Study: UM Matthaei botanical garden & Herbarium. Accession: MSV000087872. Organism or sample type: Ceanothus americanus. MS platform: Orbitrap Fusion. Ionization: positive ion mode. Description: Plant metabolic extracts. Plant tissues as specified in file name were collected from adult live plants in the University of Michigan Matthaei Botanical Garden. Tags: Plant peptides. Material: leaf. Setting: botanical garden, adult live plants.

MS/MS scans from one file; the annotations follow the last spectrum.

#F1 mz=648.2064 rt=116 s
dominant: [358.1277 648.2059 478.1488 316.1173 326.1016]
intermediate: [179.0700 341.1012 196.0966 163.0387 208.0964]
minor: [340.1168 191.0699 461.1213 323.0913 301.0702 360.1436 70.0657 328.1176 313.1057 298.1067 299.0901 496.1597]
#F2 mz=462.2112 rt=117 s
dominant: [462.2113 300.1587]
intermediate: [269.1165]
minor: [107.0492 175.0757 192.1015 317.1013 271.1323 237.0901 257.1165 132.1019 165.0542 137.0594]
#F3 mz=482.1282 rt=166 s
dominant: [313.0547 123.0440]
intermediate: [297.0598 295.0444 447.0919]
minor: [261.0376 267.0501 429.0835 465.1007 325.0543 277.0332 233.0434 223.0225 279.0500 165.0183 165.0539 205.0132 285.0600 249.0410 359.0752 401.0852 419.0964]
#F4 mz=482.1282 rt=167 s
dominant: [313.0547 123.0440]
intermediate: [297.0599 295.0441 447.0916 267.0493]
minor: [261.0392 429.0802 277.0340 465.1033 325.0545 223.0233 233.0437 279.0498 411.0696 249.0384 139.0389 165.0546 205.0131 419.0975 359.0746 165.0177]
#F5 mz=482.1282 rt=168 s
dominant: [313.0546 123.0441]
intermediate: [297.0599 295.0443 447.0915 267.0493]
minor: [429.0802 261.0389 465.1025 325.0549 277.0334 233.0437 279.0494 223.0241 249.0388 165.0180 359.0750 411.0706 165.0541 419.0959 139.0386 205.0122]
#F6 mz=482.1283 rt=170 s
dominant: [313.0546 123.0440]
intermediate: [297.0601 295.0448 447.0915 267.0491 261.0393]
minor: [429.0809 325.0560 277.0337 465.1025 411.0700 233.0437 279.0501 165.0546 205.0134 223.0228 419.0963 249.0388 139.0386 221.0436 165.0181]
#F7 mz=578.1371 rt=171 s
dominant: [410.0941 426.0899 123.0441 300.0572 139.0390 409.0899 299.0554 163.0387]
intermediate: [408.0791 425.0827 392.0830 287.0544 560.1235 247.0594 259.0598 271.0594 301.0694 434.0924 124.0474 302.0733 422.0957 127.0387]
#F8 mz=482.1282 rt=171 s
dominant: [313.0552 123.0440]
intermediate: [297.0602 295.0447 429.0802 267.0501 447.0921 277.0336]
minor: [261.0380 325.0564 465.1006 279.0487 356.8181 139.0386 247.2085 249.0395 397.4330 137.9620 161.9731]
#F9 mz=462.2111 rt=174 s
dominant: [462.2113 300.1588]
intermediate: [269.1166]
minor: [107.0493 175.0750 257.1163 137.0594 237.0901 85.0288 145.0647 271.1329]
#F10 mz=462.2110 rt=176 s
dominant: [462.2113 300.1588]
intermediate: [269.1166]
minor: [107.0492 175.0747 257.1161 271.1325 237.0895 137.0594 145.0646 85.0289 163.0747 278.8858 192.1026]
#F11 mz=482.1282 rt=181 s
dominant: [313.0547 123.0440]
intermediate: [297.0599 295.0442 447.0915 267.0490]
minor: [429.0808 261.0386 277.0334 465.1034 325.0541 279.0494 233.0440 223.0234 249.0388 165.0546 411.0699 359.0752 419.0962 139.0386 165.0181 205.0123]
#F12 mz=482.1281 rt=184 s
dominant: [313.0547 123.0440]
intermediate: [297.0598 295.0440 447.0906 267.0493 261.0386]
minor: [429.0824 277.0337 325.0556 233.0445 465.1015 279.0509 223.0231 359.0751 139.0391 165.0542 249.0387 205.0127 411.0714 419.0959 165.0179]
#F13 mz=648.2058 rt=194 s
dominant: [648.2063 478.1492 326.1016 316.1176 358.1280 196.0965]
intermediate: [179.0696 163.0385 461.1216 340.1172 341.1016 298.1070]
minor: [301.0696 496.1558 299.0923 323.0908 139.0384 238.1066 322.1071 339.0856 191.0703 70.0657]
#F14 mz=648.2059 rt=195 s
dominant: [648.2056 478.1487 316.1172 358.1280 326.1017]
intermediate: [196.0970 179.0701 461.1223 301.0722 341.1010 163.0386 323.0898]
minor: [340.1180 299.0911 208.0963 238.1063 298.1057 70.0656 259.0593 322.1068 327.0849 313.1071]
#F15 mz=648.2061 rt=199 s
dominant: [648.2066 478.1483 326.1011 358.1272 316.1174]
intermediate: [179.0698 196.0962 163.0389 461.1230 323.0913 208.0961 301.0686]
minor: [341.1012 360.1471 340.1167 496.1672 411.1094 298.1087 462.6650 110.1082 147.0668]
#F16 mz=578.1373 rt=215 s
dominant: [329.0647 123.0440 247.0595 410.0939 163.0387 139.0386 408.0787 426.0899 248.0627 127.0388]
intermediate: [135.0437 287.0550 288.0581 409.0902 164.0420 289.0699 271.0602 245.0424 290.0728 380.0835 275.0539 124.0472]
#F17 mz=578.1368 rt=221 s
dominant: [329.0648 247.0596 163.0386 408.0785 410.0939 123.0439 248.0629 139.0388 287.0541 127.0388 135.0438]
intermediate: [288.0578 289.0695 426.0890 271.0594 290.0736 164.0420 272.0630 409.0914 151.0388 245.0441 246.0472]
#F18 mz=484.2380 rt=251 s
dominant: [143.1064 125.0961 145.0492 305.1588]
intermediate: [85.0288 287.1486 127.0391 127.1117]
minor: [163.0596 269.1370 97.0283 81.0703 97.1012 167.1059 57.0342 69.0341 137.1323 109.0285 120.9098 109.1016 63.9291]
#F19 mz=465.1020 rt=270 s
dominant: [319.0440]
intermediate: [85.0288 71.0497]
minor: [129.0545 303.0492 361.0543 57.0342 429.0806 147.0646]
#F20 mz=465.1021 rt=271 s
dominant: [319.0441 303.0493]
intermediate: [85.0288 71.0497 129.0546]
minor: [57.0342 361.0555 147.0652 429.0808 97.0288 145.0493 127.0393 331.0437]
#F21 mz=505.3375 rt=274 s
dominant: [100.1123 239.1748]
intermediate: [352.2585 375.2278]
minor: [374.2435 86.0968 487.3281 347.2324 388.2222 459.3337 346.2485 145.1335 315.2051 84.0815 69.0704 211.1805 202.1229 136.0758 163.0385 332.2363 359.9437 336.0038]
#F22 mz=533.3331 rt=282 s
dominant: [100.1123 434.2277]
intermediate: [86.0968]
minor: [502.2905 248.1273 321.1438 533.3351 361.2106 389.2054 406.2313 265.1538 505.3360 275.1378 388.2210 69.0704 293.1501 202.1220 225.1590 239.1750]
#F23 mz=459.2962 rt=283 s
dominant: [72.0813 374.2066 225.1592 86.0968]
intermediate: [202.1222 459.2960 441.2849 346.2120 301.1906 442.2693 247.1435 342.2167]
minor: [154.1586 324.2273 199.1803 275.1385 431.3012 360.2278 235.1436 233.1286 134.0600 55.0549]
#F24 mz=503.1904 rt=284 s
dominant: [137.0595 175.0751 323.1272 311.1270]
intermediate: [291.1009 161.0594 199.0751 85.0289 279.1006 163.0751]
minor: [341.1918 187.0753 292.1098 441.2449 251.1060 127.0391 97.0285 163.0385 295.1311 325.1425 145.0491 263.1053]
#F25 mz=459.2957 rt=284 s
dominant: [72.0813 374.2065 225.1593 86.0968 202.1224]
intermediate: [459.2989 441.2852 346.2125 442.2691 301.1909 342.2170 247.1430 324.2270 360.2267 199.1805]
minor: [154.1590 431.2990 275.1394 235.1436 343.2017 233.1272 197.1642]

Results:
F1 (648.2064): Likely formula C34H33NO12 ([M+H]+, ion C34H34NO12+).
Annotated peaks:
- 648.2059 precursor
- 496.1597 C26H26NO9+ (loss of C8H8O3)
- 478.1488 C26H24NO8+ (loss of C8H10O4)
- 461.1213 C26H21O8+ (loss of C8H13NO4)
- 360.1436 C19H22NO6+
- 358.1277 C19H20NO6+
- 341.1012 C19H17O6+
- 340.1168 C19H18NO5+
- 328.1176 C18H18NO5+
- 326.1016 C18H16NO5+
- 323.0913 C19H15O5+
- 316.1173 C17H18NO5+
- 313.1057 C18H17O5+
- 301.0702 C16H13O6+
- 299.0901 C17H15O5+
- 298.1067 C17H16NO4+
- 208.0964 C11H14NO3+
- 196.0966 C10H14NO3+
- 191.0699 C11H11O3+
- 179.0700 C10H11O3+
- 163.0387 C9H7O3+
- 70.0657 C4H8N+
F2 (462.2112): Likely formula C24H31NO8 ([M+H]+, ion C24H32NO8+). Class: Isoquinolines and derivatives.
Annotated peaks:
- 462.2113 precursor
- 300.1587 C18H22NO3+ (loss of C6H10O5)
- 269.1165 C17H17O3+ (loss of C7H15NO5)
- 107.0492 C7H7O+
F3 (482.1282): Likely formula C21H20O12 ([M+NH4]+, ion C21H24NO12+). Class: Flavonoids.
Annotated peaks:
- 465.1007 C21H21O12+ (loss of NH3)
- 447.0919 C21H19O11+ (loss of H2O + NH3)
- 429.0835 C21H17O10+ (loss of 2 H2O + NH3)
- 325.0543 C14H13O9+ (loss of C7H11NO3)
- 313.0547 C13H13O9+ (loss of C8H11NO3)
- 297.0598 C13H13O8+ (loss of C8H11NO4)
- 295.0444 C13H11O8+ (loss of C8H13NO4)
- 279.0500 C13H11O7+
- 277.0332 C13H9O7+
- 267.0501 C12H11O7+
- 123.0440 C7H7O2+
F4 (482.1282): Likely formula C21H20O12 ([M+NH4]+, ion C21H24NO12+). Class: Flavonoids.
Annotated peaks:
- 465.1033 C21H21O12+ (loss of NH3)
- 447.0916 C21H19O11+ (loss of H2O + NH3)
- 429.0802 C21H17O10+ (loss of 2 H2O + NH3)
- 325.0545 C14H13O9+ (loss of C7H11NO3)
- 313.0547 C13H13O9+ (loss of C8H11NO3)
- 297.0599 C13H13O8+ (loss of C8H11NO4)
- 295.0441 C13H11O8+ (loss of C8H13NO4)
- 277.0340 C13H9O7+
- 267.0493 C12H11O7+
- 261.0392 C13H9O6+
- 233.0437 C12H9O5+
- 223.0233 C10H7O6+
- 123.0440 C7H7O2+
F5 (482.1282): Likely formula C21H20O12 ([M+NH4]+, ion C21H24NO12+). Class: Flavonoids.
Annotated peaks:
- 465.1025 C21H21O12+ (loss of NH3)
- 447.0915 C21H19O11+ (loss of H2O + NH3)
- 429.0802 C21H17O10+ (loss of 2 H2O + NH3)
- 325.0549 C14H13O9+ (loss of C7H11NO3)
- 313.0546 C13H13O9+ (loss of C8H11NO3)
- 297.0599 C13H13O8+ (loss of C8H11NO4)
- 295.0443 C13H11O8+ (loss of C8H13NO4)
- 279.0494 C13H11O7+
- 277.0334 C13H9O7+
- 267.0493 C12H11O7+
- 261.0389 C13H9O6+
- 233.0437 C12H9O5+
- 123.0441 C7H7O2+
F6 (482.1283): Likely formula C21H20O12 ([M+NH4]+, ion C21H24NO12+). Class: Flavonoids.
Annotated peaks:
- 465.1025 C21H21O12+ (loss of NH3)
- 447.0915 C21H19O11+ (loss of H2O + NH3)
- 429.0809 C21H17O10+ (loss of 2 H2O + NH3)
- 411.0700 C21H15O9+ (loss of H9NO3)
- 325.0560 C14H13O9+ (loss of C7H11NO3)
- 313.0546 C13H13O9+ (loss of C8H11NO3)
- 297.0601 C13H13O8+ (loss of C8H11NO4)
- 295.0448 C13H11O8+ (loss of C8H13NO4)
- 277.0337 C13H9O7+
- 267.0491 C12H11O7+
- 261.0393 C13H9O6+
- 123.0440 C7H7O2+
F7 (578.1371): Formula C33H24NO7P ([M+H]+), rings plus double bonds: 23. No structure assigned.
Annotated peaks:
- 560.1235 C33H23NO6P+ (loss of H2O)
- 422.0957 C26H17NO3P+ (loss of C7H8O4)
- 410.0941 C25H17NO3P+ (loss of C8H8O4)
- 163.0387 C9H7O3+
- 139.0390 C7H7O3+
- 127.0387 C6H7O3+
- 123.0441 C7H7O2+
F8 (482.1282): Likely formula C21H20O12 ([M+NH4]+, ion C21H24NO12+). Class: Flavonoids.
Annotated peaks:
- 447.0921 C21H19O11+ (loss of H2O + NH3)
- 429.0802 C21H17O10+ (loss of 2 H2O + NH3)
- 325.0564 C14H13O9+ (loss of C7H11NO3)
- 313.0552 C13H13O9+ (loss of C8H11NO3)
- 297.0602 C13H13O8+ (loss of C8H11NO4)
- 295.0447 C13H11O8+ (loss of C8H13NO4)
- 279.0487 C13H11O7+
- 277.0336 C13H9O7+
- 267.0501 C12H11O7+
- 249.0395 C12H9O6+
- 139.0386 C7H7O3+
- 123.0440 C7H7O2+
F9 (462.2111): Likely formula C24H31NO8 ([M+H]+, ion C24H32NO8+). Class: Isoquinolines and derivatives.
Annotated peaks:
- 462.2113 precursor
- 300.1588 C18H22NO3+ (loss of C6H10O5)
- 269.1166 C17H17O3+ (loss of C7H15NO5)
- 175.0750 C11H11O2+
- 107.0493 C7H7O+
F10 (462.2110): Likely formula C24H31NO8 ([M+H]+, ion C24H32NO8+). Class: Isoquinolines and derivatives.
Annotated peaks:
- 462.2113 precursor
- 300.1588 C18H22NO3+ (loss of C6H10O5)
- 269.1166 C17H17O3+ (loss of C7H15NO5)
- 175.0747 C11H11O2+
- 107.0492 C7H7O+
F11 (482.1282): Likely formula C21H20O12 ([M+NH4]+, ion C21H24NO12+). Class: Flavonoids.
Annotated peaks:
- 465.1034 C21H21O12+ (loss of NH3)
- 447.0915 C21H19O11+ (loss of H2O + NH3)
- 429.0808 C21H17O10+ (loss of 2 H2O + NH3)
- 325.0541 C14H13O9+ (loss of C7H11NO3)
- 313.0547 C13H13O9+ (loss of C8H11NO3)
- 297.0599 C13H13O8+ (loss of C8H11NO4)
- 295.0442 C13H11O8+ (loss of C8H13NO4)
- 279.0494 C13H11O7+
- 277.0334 C13H9O7+
- 267.0490 C12H11O7+
- 261.0386 C13H9O6+
- 233.0440 C12H9O5+
- 223.0234 C10H7O6+
- 123.0440 C7H7O2+
F12 (482.1281): Likely formula C21H20O12 ([M+NH4]+, ion C21H24NO12+). Class: Flavonoids.
Annotated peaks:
- 465.1015 C21H21O12+ (loss of NH3)
- 447.0906 C21H19O11+ (loss of H2O + NH3)
- 429.0824 C21H17O10+ (loss of 2 H2O + NH3)
- 325.0556 C14H13O9+ (loss of C7H11NO3)
- 313.0547 C13H13O9+ (loss of C8H11NO3)
- 297.0598 C13H13O8+ (loss of C8H11NO4)
- 295.0440 C13H11O8+ (loss of C8H13NO4)
- 279.0509 C13H11O7+
- 277.0337 C13H9O7+
- 267.0493 C12H11O7+
- 261.0386 C13H9O6+
- 233.0445 C12H9O5+
- 223.0231 C10H7O6+
- 123.0440 C7H7O2+
F13 (648.2058): Likely formula C34H33NO12 ([M+H]+, ion C34H34NO12+).
Annotated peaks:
- 648.2063 precursor
- 496.1558 C33H22NO4+ (loss of CH12O8)
- 478.1492 C26H24NO8+ (loss of C8H10O4)
- 461.1216 C26H21O8+ (loss of C8H13NO4)
- 358.1280 C19H20NO6+
- 341.1016 C19H17O6+
- 340.1172 C19H18NO5+
- 339.0856 C19H15O6+
- 326.1016 C18H16NO5+
- 323.0908 C19H15O5+
- 322.1071 C19H16NO4+
- 316.1176 C17H18NO5+
- 301.0696 C16H13O6+
- 299.0923 C17H15O5+
- 298.1070 C17H16NO4+
- 238.1066 C12H16NO4+
- 196.0965 C10H14NO3+
- 191.0703 C11H11O3+
- 179.0696 C10H11O3+
- 163.0385 C9H7O3+
- 139.0384 C7H7O3+
- 70.0657 C4H8N+
F14 (648.2059): Likely formula C34H33NO12 ([M+H]+, ion C34H34NO12+).
Annotated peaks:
- 648.2056 precursor
- 478.1487 C26H24NO8+ (loss of C8H10O4)
- 461.1223 C26H21O8+ (loss of C8H13NO4)
- 358.1280 C19H20NO6+
- 341.1010 C19H17O6+
- 340.1180 C19H18NO5+
- 327.0849 C18H15O6+
- 326.1017 C18H16NO5+
- 322.1068 C19H16NO4+
- 316.1172 C17H18NO5+
- 313.1071 C18H17O5+
- 301.0722 C16H13O6+
- 299.0911 C17H15O5+
- 259.0593 C14H11O5+
- 238.1063 C12H16NO4+
- 208.0963 C11H14NO3+
- 196.0970 C10H14NO3+
- 179.0701 C10H11O3+
- 163.0386 C9H7O3+
- 70.0656 C4H8N+
F15 (648.2061): Likely formula C34H33NO12 ([M+H]+, ion C34H34NO12+).
Annotated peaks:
- 648.2066 precursor
- 478.1483 C26H24NO8+ (loss of C8H10O4)
- 461.1230 C26H21O8+ (loss of C8H13NO4)
- 411.1094 C22H19O8+
- 358.1272 C19H20NO6+
- 341.1012 C19H17O6+
- 340.1167 C19H18NO5+
- 326.1011 C18H16NO5+
- 323.0913 C19H15O5+
- 316.1174 C17H18NO5+
- 298.1087 C17H16NO4+
- 208.0961 C11H14NO3+
- 196.0962 C10H14NO3+
- 179.0698 C10H11O3+
- 163.0389 C9H7O3+
F16 (578.1373): Unassigned.
F17 (578.1368): No annotation.
F18 (484.2380): Likely formula C20H34O12 ([M+NH4]+, ion C20H38NO12+).
Annotated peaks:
- 305.1588 C14H25O7+ (loss of C6H13NO5)
- 287.1486 C14H23O6+ (loss of C6H15NO6)
- 163.0596 C6H11O5+
- 145.0492 C6H9O4+
- 143.1064 C8H15O2+
- 127.1117 C8H15O+
- 127.0391 C6H7O3+
- 125.0961 C8H13O+
- 97.0283 C5H5O2+
- 85.0288 C4H5O2+
F19 (465.1020): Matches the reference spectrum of Myricitrin. Formula C21H20O12, ion [M+H]+, structure CC1OC(Oc2c(-c3cc(O)c(O)c(O)c3)oc3cc(O)cc(O)c3c2=O)C(O)C(O)C1O. Stereochemistry is not determined. (Flavonoids).
Annotated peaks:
- 429.0806 C21H17O10+ (loss of 2 H2O)
- 361.0543 C17H13O9+ (loss of C4H8O3)
- 319.0440 C15H11O8+ (loss of C6H10O4)
- 147.0646 C6H11O4+
- 129.0545 C6H9O3+
- 85.0288 C4H5O2+
- 71.0497 C4H7O+
- 57.0342 C3H5O+
F20 (465.1021): C21H20O12, seen as [M+H]+. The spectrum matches Myricitrin, CC1OC(Oc2c(-c3cc(O)c(O)c(O)c3)oc3cc(O)cc(O)c3c2=O)C(O)C(O)C1O (MSI level 2). No standard was run, so an isomer is possible. (Flavonoids).
Annotated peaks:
- 429.0808 C21H17O10+ (loss of 2 H2O)
- 361.0555 C17H13O9+ (loss of C4H8O3)
- 331.0437 C16H11O8+ (loss of C5H10O4)
- 319.0441 C15H11O8+ (loss of C6H10O4)
- 303.0493 C15H11O7+ (loss of C6H10O5)
- 129.0546 C6H9O3+
- 85.0288 C4H5O2+
- 71.0497 C4H7O+
- 57.0342 C3H5O+
F21 (505.3375): Likely formula C27H44N4O5 ([M+H]+, ion C27H45N4O5+). Class: Carboxylic acids and derivatives.
Annotated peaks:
- 487.3281 C27H43N4O4+ (loss of H2O)
- 388.2222 C21H30N3O4+ (loss of C6H15NO)
- 375.2278 C21H31N2O4+ (loss of C6H14N2O)
- 374.2435 C21H32N3O3+ (loss of C6H13NO2)
- 352.2585 C19H34N3O3+ (loss of C8H11NO2)
- 347.2324 C20H31N2O3+ (loss of C7H14N2O2)
- 239.1748 C13H23N2O2+
- 100.1123 C6H14N+
- 86.0968 C5H12N+
F22 (533.3331): Likely formula C28H44N4O6 ([M+H]+, ion C28H45N4O6+).
Annotated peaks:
- 533.3351 precursor
- 502.2905 C27H40N3O6+ (loss of CH5N)
- 434.2277 C22H32N3O6+ (loss of C6H13N)
- 321.1438 C16H21N2O5+
- 100.1123 C6H14N+
- 86.0968 C5H12N+
Possible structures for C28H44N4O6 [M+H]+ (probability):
- CCC(C)C(NC)C(=O)NC1C(=O)NC(CC(C)C)C(=O)NC(C(=O)O)Cc2ccc(cc2)OC1C(C)C (in silico), p=0.06
- CNC(CC(C)C)C(=O)NC1C(=O)NC(CC(C)C)C(=O)NC(C(=O)O)Cc2ccc(cc2)OC1C(C)C (in silico), p=0.04
- not listed, p=0.90
F23 (459.2962): Likely formula C25H38N4O4 ([M+H]+, ion C25H39N4O4+).
Annotated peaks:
- 459.2960 precursor
- 442.2693 C25H36N3O4+ (loss of NH3)
- 441.2849 C25H37N4O3+ (loss of H2O)
- 431.3012 C24H39N4O3+ (loss of CO)
- 374.2066 C20H28N3O4+ (loss of C5H11N)
- 360.2278 C20H30N3O3+ (loss of C5H9NO)
- 346.2120 C19H28N3O3+ (loss of C6H11NO)
- 342.2167 C20H28N3O2+ (loss of C5H11NO2)
- 324.2273 C17H30N3O3+ (loss of C8H9NO)
- 301.1906 C18H25N2O2+ (loss of C7H14N2O2)
- 275.1385 C15H19N2O3+ (loss of C10H20N2O)
- 247.1435 C14H19N2O2+
- 235.1436 C13H19N2O2+
- 233.1286 C13H17N2O2+
- 225.1592 C12H21N2O2+
- 202.1222 C13H16NO+
- 199.1803 C11H23N2O+
- 154.1586 C10H20N+
- 86.0968 C5H12N+
- 72.0813 C4H10N+
Possible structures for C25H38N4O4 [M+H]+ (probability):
- CC(C)CC(N)C(=O)NC1C(=O)NC(C(C)C)C(=O)NC=Cc2ccc(cc2)OC1C(C)C (in silico), p=0.10
- CC(C)CC1NC(=O)C(NC(=O)C(N)C(C)C)C(C(C)C)Oc2ccc(cc2)C=CNC1=O (in silico), p=0.04
- not listed, p=0.86
F24 (503.1904): Ion formula C26H31O10+; adduct and structure open.
Annotated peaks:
- 325.1425 C20H21O4+ (loss of C6H10O6)
- 323.1272 C20H19O4+ (loss of C6H12O6)
- 311.1270 C19H19O4+ (loss of C7H12O6)
- 291.1009 C19H15O3+
- 279.1006 C18H15O3+
- 251.1060 C17H15O2+
- 199.0751 C13H11O2+
- 187.0753 C12H11O2+
- 175.0751 C11H11O2+
- 163.0751 C10H11O2+
- 163.0385 C9H7O3+
- 161.0594 C10H9O2+
- 137.0595 C8H9O2+
- 127.0391 C6H7O3+
- 97.0285 C5H5O2+
- 85.0289 C4H5O2+
F25 (459.2957): Likely formula C25H38N4O4 ([M+H]+, ion C25H39N4O4+).
Annotated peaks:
- 459.2989 precursor
- 442.2691 C25H36N3O4+ (loss of NH3)
- 441.2852 C25H37N4O3+ (loss of H2O)
- 374.2065 C20H28N3O4+ (loss of C5H11N)
- 360.2267 C20H30N3O3+ (loss of C5H9NO)
- 346.2125 C19H28N3O3+ (loss of C6H11NO)
- 343.2017 C20H27N2O3+ (loss of C5H12N2O)
- 342.2170 C20H28N3O2+ (loss of C5H11NO2)
- 324.2270 C17H30N3O3+ (loss of C8H9NO)
- 301.1909 C18H25N2O2+ (loss of C7H14N2O2)
- 275.1394 C15H19N2O3+ (loss of C10H20N2O)
- 235.1436 C13H19N2O2+
- 225.1593 C12H21N2O2+
- 202.1224 C13H16NO+
- 199.1805 C11H23N2O+
- 154.1590 C10H20N+
- 86.0968 C5H12N+
- 72.0813 C4H10N+
Possible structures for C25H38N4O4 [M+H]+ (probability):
- CC(C)CC(N)C(=O)NC1C(=O)NC(C(C)C)C(=O)NC=Cc2ccc(cc2)OC1C(C)C (in silico), p=0.10
- CC(C)CC1NC(=O)C(NC(=O)C(N)C(C)C)C(C(C)C)Oc2ccc(cc2)C=CNC1=O (in silico), p=0.04
- not listed, p=0.86
